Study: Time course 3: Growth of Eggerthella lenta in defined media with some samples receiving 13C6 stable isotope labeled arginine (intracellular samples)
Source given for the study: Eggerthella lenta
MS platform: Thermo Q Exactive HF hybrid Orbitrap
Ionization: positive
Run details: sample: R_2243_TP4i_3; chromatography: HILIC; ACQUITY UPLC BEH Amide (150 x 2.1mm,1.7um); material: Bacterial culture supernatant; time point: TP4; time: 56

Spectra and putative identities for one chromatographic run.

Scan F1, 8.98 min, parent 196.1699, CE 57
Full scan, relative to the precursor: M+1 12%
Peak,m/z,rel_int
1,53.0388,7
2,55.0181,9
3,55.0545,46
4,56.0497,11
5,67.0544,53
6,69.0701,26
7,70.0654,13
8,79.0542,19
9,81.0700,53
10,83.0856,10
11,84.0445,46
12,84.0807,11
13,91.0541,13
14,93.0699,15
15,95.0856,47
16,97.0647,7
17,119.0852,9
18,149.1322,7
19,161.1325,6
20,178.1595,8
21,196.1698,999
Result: Ion C12H22NO+, likely [M+H]+ of C12H21NO; structure open. Estimated probability 0.75.
Fragment ions: 196.1698: precursor; 178.1595: C12H20N+ (loss of H2O); 161.1325: C12H17+ (loss of H2O + NH3); 149.1322: C11H17+ (loss of CH5NO); 119.0852: C9H11+ (loss of C3H11NO); 97.0647: C6H9O+ (loss of C6H13N); 95.0856: C7H11+; 93.0699: C7H9+; 91.0541: C7H7+; 84.0807: C5H10N+; 84.0445: C4H6NO+; 83.0856: C6H11+; 81.0700: C6H9+; 79.0542: C6H7+; 70.0654: C4H8N+; 69.0701: C5H9+; 67.0544: C5H7+; 56.0497: C3H6N+; 55.0545: C4H7+; 55.0181: C3H3O+; 53.0388: C4H5+
Possible structures for C12H21NO [M+H]+ (probability): 0.16 5-[(E)-oct-1-enyl]pyrrolidin-2-one, CCCCCCC=CC1CCC(=O)N1; 0.84 something else

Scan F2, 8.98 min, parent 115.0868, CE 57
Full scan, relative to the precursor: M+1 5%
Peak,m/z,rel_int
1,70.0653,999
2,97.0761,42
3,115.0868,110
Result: Ion C5H11N2O+, likely [M+H]+ of C5H10N2O; structure open. Likely class: Carboxylic acids and derivatives. Estimated probability 0.96.
Fragment ions: 115.0868: precursor; 97.0761: C5H9N2+ (loss of H2O); 70.0653: C4H8N+ (loss of CH3NO)
Possible structures (probability): 0.43 3-aminopiperidin-2-one, NC1CCCNC1=O as [M+H]+; 0.26 Ornithine, NCCCC(N)C(=O)O as [M+H-H2O]+; 0.31 something else

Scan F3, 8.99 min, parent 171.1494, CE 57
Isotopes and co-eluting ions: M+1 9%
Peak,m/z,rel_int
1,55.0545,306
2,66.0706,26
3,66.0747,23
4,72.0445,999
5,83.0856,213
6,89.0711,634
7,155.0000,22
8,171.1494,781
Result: Ion C9H19N2O+, likely [M+H]+ of C9H18N2O; structure open. Estimated probability 0.89.
Fragment ions: 171.1494: precursor; 89.0711: C3H9N2O+ (loss of C6H10); 83.0856: C6H11+ (loss of C3H8N2O); 72.0445: C3H6NO+ (loss of C6H13N); 55.0545: C4H7+
Possible structures for C9H18N2O [M+H]+ (probability): 0.28 3-Cyclohexyl-1,1-dimethylurea, CN(C)C(=O)NC1CCCCC1; 0.72 something else

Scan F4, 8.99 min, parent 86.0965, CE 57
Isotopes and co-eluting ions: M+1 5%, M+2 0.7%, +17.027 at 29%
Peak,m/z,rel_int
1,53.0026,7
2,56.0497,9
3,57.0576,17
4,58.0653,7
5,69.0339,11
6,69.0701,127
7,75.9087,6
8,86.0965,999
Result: The ion is C5H12N+. May be an in-source fragment. Estimated probability 1.00.
Fragment ions: 86.0965: precursor; 69.0701: C5H9+ (loss of NH3); 58.0653: C3H8N+ (loss of C2H4); 56.0497: C3H6N+ (loss of C2H6)

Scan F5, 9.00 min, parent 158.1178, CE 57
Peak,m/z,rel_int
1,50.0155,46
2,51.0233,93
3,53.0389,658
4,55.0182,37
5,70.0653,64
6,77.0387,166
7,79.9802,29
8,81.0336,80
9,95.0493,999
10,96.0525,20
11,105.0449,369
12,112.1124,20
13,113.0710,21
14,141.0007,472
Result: The ion is C8H16NO2+. Estimated probability 0.98.
Fragment ions: 95.0493: C6H7O+ (loss of C2H9NO); 81.0336: C5H5O+ (loss of C3H11NO); 77.0387: C6H5+ (loss of C2H11NO2); 70.0653: C4H8N+ (loss of C4H8O2); 53.0389: C4H5+; 51.0233: C4H3+

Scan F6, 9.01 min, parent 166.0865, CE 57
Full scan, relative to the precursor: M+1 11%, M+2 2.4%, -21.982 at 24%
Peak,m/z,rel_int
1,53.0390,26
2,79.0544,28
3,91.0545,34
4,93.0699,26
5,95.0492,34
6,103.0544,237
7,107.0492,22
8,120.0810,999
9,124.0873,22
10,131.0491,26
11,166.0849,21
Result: [M+H]+, C9H11NO2, NC(Cc1ccccc1)C(=O)O, Phenylalanine [level 2]. (Organic acids and derivatives > Carboxylic acids and derivatives).
Fragment ions: 166.0849: precursor; 131.0491: C9H7O+ (loss of H2O + NH3); 120.0810: C8H10N+ (loss of CH2O2); 107.0492: C7H7O+ (loss of C2H5NO); 103.0544: C8H7+ (loss of CH5NO2); 93.0699: C7H9+ (loss of C2H3NO2); 91.0545: C7H7+ (loss of C2H5NO2); 79.0544: C6H7+ (loss of C3H5NO2)

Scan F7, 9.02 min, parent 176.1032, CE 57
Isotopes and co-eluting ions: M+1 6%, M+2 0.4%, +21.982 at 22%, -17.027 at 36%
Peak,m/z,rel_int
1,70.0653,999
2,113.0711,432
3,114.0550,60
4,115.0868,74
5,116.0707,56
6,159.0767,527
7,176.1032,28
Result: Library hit: Citrulline; C6H13N3O3; [M+H]+; NC(=O)NCCCC(N)C(=O)O. Compound class: Carboxylic acids and derivatives.
Fragment ions: 176.1032: precursor; 159.0767: C6H11N2O3+ (loss of NH3); 116.0707: C5H10NO2+ from *CCCC(N)C(=O)O; 115.0868: C5H11N2O+ (loss of CH3NO2); 114.0550: C5H8NO2+ (loss of CH6N2O); 113.0711: C5H9N2O+ (loss of CH5NO2); 70.0653: C4H8N+

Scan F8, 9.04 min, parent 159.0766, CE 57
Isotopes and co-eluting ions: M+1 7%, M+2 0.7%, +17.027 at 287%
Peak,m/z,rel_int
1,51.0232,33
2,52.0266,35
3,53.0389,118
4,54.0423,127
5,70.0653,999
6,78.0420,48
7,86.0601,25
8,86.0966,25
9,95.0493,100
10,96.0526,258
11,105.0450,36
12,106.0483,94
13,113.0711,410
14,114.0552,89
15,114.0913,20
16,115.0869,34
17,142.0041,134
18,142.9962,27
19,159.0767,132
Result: The ion is C6H11N2O3+. Likely class: Carboxylic acids and derivatives. Estimated probability 1.00. Co-elutes with F7, which gives this ion as a fragment: possibly formed in the source.
Fragment ions: 159.0767: precursor; 114.0552: C5H8NO2+ (loss of CH3NO); 113.0711: C5H9N2O+ (loss of CH2O2); 70.0653: C4H8N+ (loss of C2H3NO3); 53.0389: C4H5+

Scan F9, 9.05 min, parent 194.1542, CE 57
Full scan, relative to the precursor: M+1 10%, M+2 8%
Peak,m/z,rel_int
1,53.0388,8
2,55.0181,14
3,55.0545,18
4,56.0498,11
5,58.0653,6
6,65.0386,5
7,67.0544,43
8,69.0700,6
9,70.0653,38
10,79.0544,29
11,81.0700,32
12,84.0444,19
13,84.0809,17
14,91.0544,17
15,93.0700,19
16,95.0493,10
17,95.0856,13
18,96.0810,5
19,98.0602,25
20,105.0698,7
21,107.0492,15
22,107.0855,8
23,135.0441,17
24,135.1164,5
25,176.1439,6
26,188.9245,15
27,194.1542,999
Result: Ion C12H20NO+, likely [M+H]+ of C12H19NO; structure open. Estimated probability 0.85.
Fragment ions: 194.1542: precursor; 176.1439: C12H18N+ (loss of H2O); 135.1164: C10H15+ (loss of C2H5NO); 107.0855: C8H11+ (loss of C4H9NO); 107.0492: C7H7O+ (loss of C5H13N); 105.0698: C8H9+ (loss of C4H11NO); 98.0602: C5H8NO+ (loss of C7H12); 96.0810: C6H10N+ (loss of C6H10O); 95.0856: C7H11+ (loss of C5H9NO); 95.0493: C6H7O+ (loss of C6H13N); 93.0700: C7H9+; 91.0544: C7H7+; 84.0809: C5H10N+; 84.0444: C4H6NO+; 81.0700: C6H9+; 79.0544: C6H7+; 70.0653: C4H8N+; 69.0700: C5H9+; 67.0544: C5H7+; 65.0386: C5H5+; 58.0653: C3H8N+; 56.0498: C3H6N+; 55.0545: C4H7+; 55.0181: C3H3O+; 53.0388: C4H5+
Possible structures for C12H19NO [M+H]+ (probability): 0.15 1-azatricyclo[7.3.1.05,13]tridecan-2-one, O=C1CCC2CCCC3CCCN1C32; 0.06 4-methyl-9-azatricyclo[7.3.0.03,5]dodecan-8-one, CC1C2CCC(=O)N3CCCC3CC12; 0.05 C=CCC1CCCC(=O)N2CCCC12; 0.74 something else

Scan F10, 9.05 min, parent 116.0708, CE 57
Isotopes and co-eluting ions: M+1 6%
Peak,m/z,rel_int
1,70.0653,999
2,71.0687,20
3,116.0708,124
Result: Proline, O=C(O)C1CCCN1; C5H9NO2, [M+H]+. No standard was run. Likely class: Carboxylic acids and derivatives. Estimated probability 0.92.
Fragment ions: 116.0708: precursor; 70.0653: C4H8N+ pyrrolinium (proline/pyrrolidine immonium)
Possible structures for C5H9NO2 [M+H]+ (probability): 0.92 Proline, O=C(O)C1CCCN1; 0.08 something else

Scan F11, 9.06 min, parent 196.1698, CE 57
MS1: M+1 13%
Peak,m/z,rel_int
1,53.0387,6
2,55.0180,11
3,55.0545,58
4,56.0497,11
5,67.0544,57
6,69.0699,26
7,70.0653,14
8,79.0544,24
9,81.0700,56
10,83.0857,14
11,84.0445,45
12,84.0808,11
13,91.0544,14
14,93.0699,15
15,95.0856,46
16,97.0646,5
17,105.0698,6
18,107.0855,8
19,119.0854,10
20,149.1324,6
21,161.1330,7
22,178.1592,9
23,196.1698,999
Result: Ion C12H22NO+, likely [M+H]+ of C12H21NO; structure open. Estimated probability 0.75.
Fragment ions: 196.1698: precursor; 178.1592: C12H20N+ (loss of H2O); 161.1330: C12H17+ (loss of H2O + NH3); 149.1324: C11H17+ (loss of CH5NO); 119.0854: C9H11+ (loss of C3H11NO); 107.0855: C8H11+ (loss of C4H11NO); 105.0698: C8H9+ (loss of C4H13NO); 97.0646: C6H9O+ (loss of C6H13N); 95.0856: C7H11+; 93.0699: C7H9+; 91.0544: C7H7+; 84.0808: C5H10N+; 84.0445: C4H6NO+; 83.0857: C6H11+; 81.0700: C6H9+; 79.0544: C6H7+; 70.0653: C4H8N+; 69.0699: C5H9+; 67.0544: C5H7+; 56.0497: C3H6N+; 55.0545: C4H7+; 55.0180: C3H3O+; 53.0387: C4H5+
Possible structures for C12H21NO [M+H]+ (probability): 0.16 5-[(E)-oct-1-enyl]pyrrolidin-2-one, CCCCCCC=CC1CCC(=O)N1; 0.84 something else

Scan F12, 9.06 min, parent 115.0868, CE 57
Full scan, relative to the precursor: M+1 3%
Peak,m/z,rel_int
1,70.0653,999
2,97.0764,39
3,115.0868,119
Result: The ion is C5H11N2O+. Likely class: Carboxylic acids and derivatives. Estimated probability 1.00.
Fragment ions: 115.0868: precursor; 70.0653: C4H8N+ (loss of CH3NO)
Possible structures (probability): 0.34 3-aminopiperidin-2-one, NC1CCCNC1=O as [M+H]+; 0.28 Ornithine, NCCCC(N)C(=O)O as [M+H-H2O]+; 0.07 prolinamide, NC(=O)C1CCCN1 as [M+H]+; 0.31 something else

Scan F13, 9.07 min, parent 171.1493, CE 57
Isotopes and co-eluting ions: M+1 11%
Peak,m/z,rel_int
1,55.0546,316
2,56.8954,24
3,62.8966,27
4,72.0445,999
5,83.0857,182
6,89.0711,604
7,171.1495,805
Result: Ion C9H19N2O+, likely [M+H]+ of C9H18N2O; structure open. Estimated probability 0.89.
Fragment ions: 171.1495: precursor; 89.0711: C3H9N2O+ (loss of C6H10); 83.0857: C6H11+ (loss of C3H8N2O); 72.0445: C3H6NO+ (loss of C6H13N); 55.0546: C4H7+
Possible structures for C9H18N2O [M+H]+ (probability): 0.28 3-Cyclohexyl-1,1-dimethylurea, CN(C)C(=O)NC1CCCCC1; 0.72 something else

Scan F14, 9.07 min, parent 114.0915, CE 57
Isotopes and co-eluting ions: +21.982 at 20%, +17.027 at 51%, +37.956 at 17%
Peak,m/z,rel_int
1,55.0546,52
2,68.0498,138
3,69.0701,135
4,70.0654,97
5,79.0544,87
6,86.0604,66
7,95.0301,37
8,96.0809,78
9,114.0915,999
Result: The ion is C6H12NO+. Estimated probability 1.00.
Fragment ions: 114.0915: precursor; 96.0809: C6H10N+ (loss of H2O); 86.0604: C4H8NO+ (loss of C2H4); 79.0544: C6H7+ (loss of H2O + NH3); 70.0654: C4H8N+ (loss of C2H4O); 69.0701: C5H9+ (loss of CH3NO); 68.0498: C4H6N+ (loss of C2H6O); 55.0546: C4H7+ (loss of C2H5NO)

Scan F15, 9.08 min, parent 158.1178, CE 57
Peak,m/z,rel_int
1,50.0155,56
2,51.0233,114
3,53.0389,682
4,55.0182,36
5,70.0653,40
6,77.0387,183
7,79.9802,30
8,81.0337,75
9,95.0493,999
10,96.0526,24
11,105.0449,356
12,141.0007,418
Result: The ion is C8H16NO2+. Estimated probability 0.98.
Fragment ions: 95.0493: C6H7O+ (loss of C2H9NO); 81.0337: C5H5O+ (loss of C3H11NO); 77.0387: C6H5+ (loss of C2H11NO2); 70.0653: C4H8N+ (loss of C4H8O2); 53.0389: C4H5+; 51.0233: C4H3+

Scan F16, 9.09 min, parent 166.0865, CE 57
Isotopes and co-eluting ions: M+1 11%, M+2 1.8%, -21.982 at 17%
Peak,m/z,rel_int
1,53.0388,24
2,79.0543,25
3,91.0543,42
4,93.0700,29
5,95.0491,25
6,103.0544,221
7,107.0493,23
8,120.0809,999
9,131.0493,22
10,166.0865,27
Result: Putatively Phenylalanine (C9H11NO2, [M+H]+): NC(Cc1ccccc1)C(=O)O. Belongs to Organic acids and derivatives > Carboxylic acids and derivatives.
Fragment ions: 166.0865: precursor; 131.0493: C9H7O+ (loss of H2O + NH3); 120.0809: C8H10N+ (loss of CH2O2); 107.0493: C7H7O+ (loss of C2H5NO); 103.0544: C8H7+ (loss of CH5NO2); 93.0700: C7H9+ (loss of C2H3NO2); 91.0543: C7H7+ (loss of C2H5NO2); 79.0543: C6H7+ (loss of C3H5NO2)

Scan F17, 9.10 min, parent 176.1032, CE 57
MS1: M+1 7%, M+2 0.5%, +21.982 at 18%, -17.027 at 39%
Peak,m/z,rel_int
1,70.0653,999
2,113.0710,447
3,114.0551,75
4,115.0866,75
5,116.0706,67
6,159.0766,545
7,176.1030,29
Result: C6H13N3O3, seen as [M+H]+. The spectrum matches Citrulline, NC(=O)NCCCC(N)C(=O)O (MSI level 2). Belongs to Organic acids and derivatives / Carboxylic acids and derivatives.
Fragment ions: 176.1030: precursor; 159.0766: C6H11N2O3+ (loss of NH3); 116.0706: C5H10NO2+ from *CCCC(N)C(=O)O; 115.0866: C5H11N2O+ (loss of CH3NO2); 114.0551: C5H8NO2+ (loss of CH6N2O); 113.0710: C5H9N2O+ (loss of CH5NO2); 70.0653: C4H8N+

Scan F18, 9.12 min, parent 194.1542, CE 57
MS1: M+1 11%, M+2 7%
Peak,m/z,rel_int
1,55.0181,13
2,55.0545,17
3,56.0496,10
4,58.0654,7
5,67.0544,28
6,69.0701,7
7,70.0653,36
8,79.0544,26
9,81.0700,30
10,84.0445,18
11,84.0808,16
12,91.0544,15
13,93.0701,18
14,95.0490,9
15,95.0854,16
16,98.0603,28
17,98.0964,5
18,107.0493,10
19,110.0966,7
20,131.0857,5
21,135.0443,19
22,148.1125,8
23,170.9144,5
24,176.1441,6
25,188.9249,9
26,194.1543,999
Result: Ion C12H20NO+, likely [M+H]+ of C12H19NO; structure open. Estimated probability 0.84.
Fragment ions: 194.1543: precursor; 176.1441: C12H18N+ (loss of H2O); 148.1125: C10H14N+ (loss of C2H6O); 131.0857: C10H11+ (loss of C2H9NO); 110.0966: C7H12N+ (loss of C5H8O); 107.0493: C7H7O+ (loss of C5H13N); 98.0964: C6H12N+ (loss of C6H8O); 98.0603: C5H8NO+ (loss of C7H12); 95.0854: C7H11+ (loss of C5H9NO); 95.0490: C6H7O+ (loss of C6H13N); 93.0701: C7H9+; 91.0544: C7H7+; 84.0808: C5H10N+; 84.0445: C4H6NO+; 81.0700: C6H9+; 79.0544: C6H7+; 70.0653: C4H8N+; 69.0701: C5H9+; 67.0544: C5H7+; 58.0654: C3H8N+; 56.0496: C3H6N+; 55.0545: C4H7+; 55.0181: C3H3O+
Possible structures for C12H19NO [M+H]+ (probability): 0.15 1-azatricyclo[7.3.1.05,13]tridecan-2-one, O=C1CCC2CCCC3CCCN1C32; 0.06 4-methyl-9-azatricyclo[7.3.0.03,5]dodecan-8-one, CC1C2CCC(=O)N3CCCC3CC12; 0.05 C=CCC1CCCC(=O)N2CCCC12; 0.74 something else

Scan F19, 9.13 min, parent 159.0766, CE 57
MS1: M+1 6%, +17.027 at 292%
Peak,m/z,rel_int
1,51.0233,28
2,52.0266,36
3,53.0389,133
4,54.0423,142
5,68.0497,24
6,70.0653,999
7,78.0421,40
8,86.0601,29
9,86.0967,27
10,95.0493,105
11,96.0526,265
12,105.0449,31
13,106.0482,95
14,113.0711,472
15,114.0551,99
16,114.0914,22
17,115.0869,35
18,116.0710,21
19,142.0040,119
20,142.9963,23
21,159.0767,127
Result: The ion is C6H11N2O3+. Likely class: Carboxylic acids and derivatives. Estimated probability 1.00.
Fragment ions: 159.0767: precursor; 114.0551: C5H8NO2+ (loss of CH3NO); 113.0711: C5H9N2O+ (loss of CH2O2); 70.0653: C4H8N+ (loss of C2H3NO3); 53.0389: C4H5+

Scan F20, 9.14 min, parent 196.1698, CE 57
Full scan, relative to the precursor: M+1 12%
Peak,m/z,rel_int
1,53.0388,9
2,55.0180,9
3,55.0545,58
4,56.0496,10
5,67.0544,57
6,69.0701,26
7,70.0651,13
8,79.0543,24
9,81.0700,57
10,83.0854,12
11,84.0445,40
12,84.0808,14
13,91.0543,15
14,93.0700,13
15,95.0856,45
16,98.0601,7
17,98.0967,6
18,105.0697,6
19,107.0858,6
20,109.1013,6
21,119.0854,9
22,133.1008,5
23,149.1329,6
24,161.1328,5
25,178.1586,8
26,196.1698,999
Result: Ion C12H22NO+, likely [M+H]+ of C12H21NO; structure open. Estimated probability 0.74.
Fragment ions: 196.1698: precursor; 178.1586: C12H20N+ (loss of H2O); 161.1328: C12H17+ (loss of H2O + NH3); 149.1329: C11H17+ (loss of CH5NO); 133.1008: C10H13+ (loss of C2H9NO); 119.0854: C9H11+ (loss of C3H11NO); 109.1013: C8H13+ (loss of C4H9NO); 107.0858: C8H11+ (loss of C4H11NO); 105.0697: C8H9+ (loss of C4H13NO); 98.0967: C6H12N+ (loss of C6H10O); 98.0601: C5H8NO+ (loss of C7H14); 95.0856: C7H11+; 93.0700: C7H9+; 91.0543: C7H7+; 84.0808: C5H10N+; 84.0445: C4H6NO+; 83.0854: C6H11+; 81.0700: C6H9+; 79.0543: C6H7+; 70.0651: C4H8N+; 69.0701: C5H9+; 67.0544: C5H7+; 56.0496: C3H6N+; 55.0545: C4H7+; 55.0180: C3H3O+; 53.0388: C4H5+
Possible structures for C12H21NO [M+H]+ (probability): 0.16 5-[(E)-oct-1-enyl]pyrrolidin-2-one, CCCCCCC=CC1CCC(=O)N1; 0.84 something else

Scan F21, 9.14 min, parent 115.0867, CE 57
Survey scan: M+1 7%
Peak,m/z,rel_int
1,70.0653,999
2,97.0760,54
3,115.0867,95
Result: The ion is C5H11N2O+. Likely class: Carboxylic acids and derivatives. May be an in-source fragment. Estimated probability 1.00.
Fragment ions: 115.0867: precursor; 97.0760: C5H9N2+ (loss of H2O); 70.0653: C4H8N+ (loss of CH3NO)

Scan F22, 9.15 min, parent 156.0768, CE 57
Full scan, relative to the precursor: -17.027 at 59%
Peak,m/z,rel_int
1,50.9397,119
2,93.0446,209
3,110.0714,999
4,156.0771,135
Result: Ion C6H10N3O2+, likely [M+H]+ of C6H9N3O2; structure open. Estimated probability 0.93.
Fragment ions: 156.0771: precursor; 110.0714: C5H8N3+ (loss of CH2O2); 93.0446: C5H5N2+ (loss of CH5NO2)
Possible structures for C6H9N3O2 [M+H]+ (probability): 0.15 histidine, NC(Cc1c[nH]cn1)C(=O)O; 0.85 something else
